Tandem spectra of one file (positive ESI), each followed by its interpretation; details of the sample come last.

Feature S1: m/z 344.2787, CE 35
70.066   13
88.076   18
89.060   100
95.086   7 [C7H11+]
106.087   7
107.071   8 [C4H11O3+]
133.086   36
240.232   97 [C15H30NO+]
241.235   34
296.296   11
Call: Ion formula C19H38NO4+; adduct and structure open. tR 24 s.

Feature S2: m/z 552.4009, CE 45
57.071   4
60.082   16
71.074   3
71.086   3
85.029   2
86.097   56 [C5H12N+]
104.107   90 [C5H14NO+]
125.000   30 [C2H6O4P+]
184.073   100 [C5H15NO4P+]
185.077   2
Call: lysophosphatidylcholine; LPC 20:0; C28H58NO7P; [M+H]+. tR 140 s.

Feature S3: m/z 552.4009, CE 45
60.082   10 [C3H10N+]
70.066   3
81.071   3
86.097   45 [C5H12N+]
93.070   3
104.108   6 [C5H14NO+]
119.086   3
125.000   25 [C2H6O4P+]
184.073   100 [C5H15NO4P+]
185.077   3
Call: [M+H]+ of LPC 20:0, C28H58NO7P (rule-based lipid annotation). tR 122 s.

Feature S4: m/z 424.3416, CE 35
57.071   37
59.050   14 [C3H7O+]
59.061   15
71.086   42 [C5H11+]
81.070   13 [C6H9+]
85.102   34 [C6H13+]
89.060   100
95.086   12 [C7H11+]
133.086   41
203.053   12
Call: Ion C25H46NO4+, likely [M+NH4]+ of C25H42O4; structure open. tR 17 s.

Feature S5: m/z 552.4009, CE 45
57.071   37 [C4H9+]
69.071   34 [C5H9+]
70.066   59 [C4H8N+]
81.071   37 [C6H9+]
86.097   67 [C5H12N+]
88.076   44 [C4H10NO+]
95.086   40 [C7H11+]
184.073   100 [C5H15NO4P+]
256.263   80 [C16H34NO+]
257.267   63
Call: Lipid: LPC 20:0 (C28H58NO7P, [M+H]+). tR 86 s.

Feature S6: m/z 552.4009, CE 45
57.071   4
60.082   17 [C3H10N+]
71.074   3
71.086   3
86.097   59 [C5H12N+]
95.086   3
104.107   89 [C5H14NO+]
125.000   27 [C2H6O4P+]
184.073   100 [C5H15NO4P+]
185.077   3
Call: [M+H]+ of LPC 20:0, C28H58NO7P (rule-based lipid annotation). tR 158 s.

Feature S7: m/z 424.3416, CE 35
60.082   11 [C3H10N+]
67.055   2
69.071   5 [C5H9+]
81.071   4 [C6H9+]
83.086   3
85.029   100 [C4H5O2+]
95.086   5 [C7H11+]
97.102   3
109.102   4
144.102   4
Call: Ion formula C25H46NO4+; adduct and structure open. Class: Fatty Acyls. tR 61 s.

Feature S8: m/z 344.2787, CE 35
69.071   45 [C5H9+]
81.071   48 [C6H9+]
83.086   55 [C6H11+]
89.060   100
95.086   56 [C7H11+]
133.086   39
240.232   92 [C15H30NO+]
240.269   91 [C16H34N+]
241.235   42
298.257   43
Call: Ion formula C19H38NO4+; adduct and structure open. tR 116 s.

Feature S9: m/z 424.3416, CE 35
57.071   7
60.082   10
69.071   6 [C5H9+]
71.086   8 [C5H11+]
81.071   5 [C6H9+]
85.029   100 [C4H5O2+]
85.102   6 [C6H13+]
89.060   24
95.086   5 [C7H11+]
133.086   7
Call: Ion formula C25H46NO4+; adduct and structure open. Class: Fatty Acyls. tR 73 s.

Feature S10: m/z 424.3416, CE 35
57.071   5
60.082   11 [C3H10N+]
69.071   9 [C5H9+]
81.071   7 [C6H9+]
83.086   6 [C6H11+]
85.029   100 [C4H5O2+]
89.060   5
95.086   7 [C7H11+]
97.102   4 [C7H13+]
109.102   5 [C8H13+]
Call: Ion formula C25H46NO4+; adduct and structure open. Class: Fatty Acyls. tR 96 s.

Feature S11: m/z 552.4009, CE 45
60.082   19 [C3H10N+]
81.071   10 [C6H9+]
86.097   65 [C5H12N+]
87.100   13
104.107   83 [C5H14NO+]
105.111   17
125.000   32 [C2H6O4P+]
184.073   100 [C5H15NO4P+]
185.077   21
214.989   11
Call: Fragments are those of a lysophosphatidylcholine. Mass fits LPC 20:0, C28H58NO7P, as [M+H]+. tR 98 s.

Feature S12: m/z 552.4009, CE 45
57.071   3
60.082   19 [C3H10N+]
71.074   4
86.097   59 [C5H12N+]
95.086   4
104.107   93 [C5H14NO+]
119.086   3
125.000   29 [C2H6O4P+]
142.939   5
184.073   100 [C5H15NO4P+]
Call: [M+H]+ of LPC 20:0, C28H58NO7P (rule-based lipid annotation). Branching and the place of the chain on the backbone are not determined. tR 149 s.

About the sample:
Organism or sample type: Homo sapiens
Acquired on: Thermo LTQ XL
This injection: material: lung tissue; chromatography: Reversed phase; ACQUITY UPLC BEH C18 (50 x 2.1mm,1.7um)
Study: Tissue Lipidomic Profiling for Detection of Non-Small Cell Lung Cancer
